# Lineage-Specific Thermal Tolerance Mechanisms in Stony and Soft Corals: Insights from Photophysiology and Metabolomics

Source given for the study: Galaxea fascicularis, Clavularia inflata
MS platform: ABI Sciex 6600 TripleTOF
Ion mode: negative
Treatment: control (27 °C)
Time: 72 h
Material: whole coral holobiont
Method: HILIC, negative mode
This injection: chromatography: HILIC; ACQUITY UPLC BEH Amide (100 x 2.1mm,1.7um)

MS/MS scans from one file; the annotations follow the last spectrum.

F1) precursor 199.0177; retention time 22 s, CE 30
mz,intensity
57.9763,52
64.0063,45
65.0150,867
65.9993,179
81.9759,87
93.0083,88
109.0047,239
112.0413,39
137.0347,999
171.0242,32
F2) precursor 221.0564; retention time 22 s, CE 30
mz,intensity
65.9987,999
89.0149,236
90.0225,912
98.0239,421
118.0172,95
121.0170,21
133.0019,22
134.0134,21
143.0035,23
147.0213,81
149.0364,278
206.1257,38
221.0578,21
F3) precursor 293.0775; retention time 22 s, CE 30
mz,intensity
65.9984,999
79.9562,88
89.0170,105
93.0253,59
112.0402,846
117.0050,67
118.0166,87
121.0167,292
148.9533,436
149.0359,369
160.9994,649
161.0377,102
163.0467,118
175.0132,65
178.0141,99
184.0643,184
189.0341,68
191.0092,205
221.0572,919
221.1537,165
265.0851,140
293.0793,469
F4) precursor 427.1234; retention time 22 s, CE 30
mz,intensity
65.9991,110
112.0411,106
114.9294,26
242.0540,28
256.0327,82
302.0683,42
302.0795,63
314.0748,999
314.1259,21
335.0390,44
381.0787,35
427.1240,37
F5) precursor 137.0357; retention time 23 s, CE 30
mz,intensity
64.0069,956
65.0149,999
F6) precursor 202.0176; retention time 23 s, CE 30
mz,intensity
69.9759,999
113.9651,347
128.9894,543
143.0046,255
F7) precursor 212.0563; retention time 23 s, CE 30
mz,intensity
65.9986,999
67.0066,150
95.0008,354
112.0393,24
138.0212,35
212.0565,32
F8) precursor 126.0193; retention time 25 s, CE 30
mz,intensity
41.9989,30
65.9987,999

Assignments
F1 (199.0177): C7H7N2O3S-; most likely C7H8N2O3S as [M-H]-. No structure assigned.
Peak assignments: 137.0347 C6H5N2O2- (CH2OS lost); 109.0047 C4HN2O2- (C3H6OS lost); 93.0083 C4HN2O-; 81.9759 C3NS-; 65.9993 C3NO-; 65.0150 C3HN2-; 57.9763 CNS-
F2 (221.0564): Composition C10H9N2O4-; not identified further.
Peak assignments: 221.0578 precursor; 149.0364 C7H5N2O2- (C3H4O2 lost); 98.0239 C4H4NO2-; 65.9987 C3NO-
F3 (293.0775): C13H13N2O6-; most likely C13H14N2O6 as [M-H]-. No structure assigned.
Ranked candidates for C13H14N2O6 [M-H]-: CCOC(=O)C(C#N)(C=C(C#N)C(=O)OC)C(=O)OCC (in silico): 15%; not listed: 85%
Peak assignments: 293.0793 precursor; 265.0851 C12H13N2O5- (CO lost); 221.0572 C10H9N2O4- (C3H4O2 lost); 149.0359 C7H5N2O2-; 112.0402 C5H6NO2-; 65.9984 C3NO-
F4 (427.1234): No confident match or formula.
F5 (137.0357): C6H5N2O2-; most likely C6H6N2O2 as [M-H]-. No structure assigned.
Ranked candidates for C6H6N2O2 [M-H]-: ethyl 2,2-dicyanoacetate, CCOC(=O)C(C#N)C#N: 31%; 5-ethoxy-1,3-oxazole-4-carbonitrile, CCOc1ocnc1C#N: 3%; not listed: 66%
Peak assignments: 65.0149 C3HN2- (C3H4O2 lost)
F6 (202.0176): C7H8NO4S-; most likely C7H9NO4S as [M-H]-. No structure assigned.
Peak assignments: 113.9651 C3NO2S- (C4H8O2 lost); 69.9759 C2NS-
F7 (212.0563): C9H10NO5-; most likely C9H11NO5 as [M-H]-. No structure assigned.
Ranked candidates for C9H11NO5 [M-H]-: diethyl 2-cyano-3-oxobutanedioate, CCOC(=O)C(=O)C(C#N)C(=O)OCC: 41%; diethyl 1,2-oxazole-4,5-dicarboxylate, CCOC(=O)c1cnoc1C(=O)OCC: 6%; not listed: 53%
Peak assignments: 212.0565 precursor; 65.9986 C3NO-
F8 (126.0193): Composition C5H4NO3-; not identified further.
Peak assignments: 65.9987 C3NO- (C2H4O2 lost)
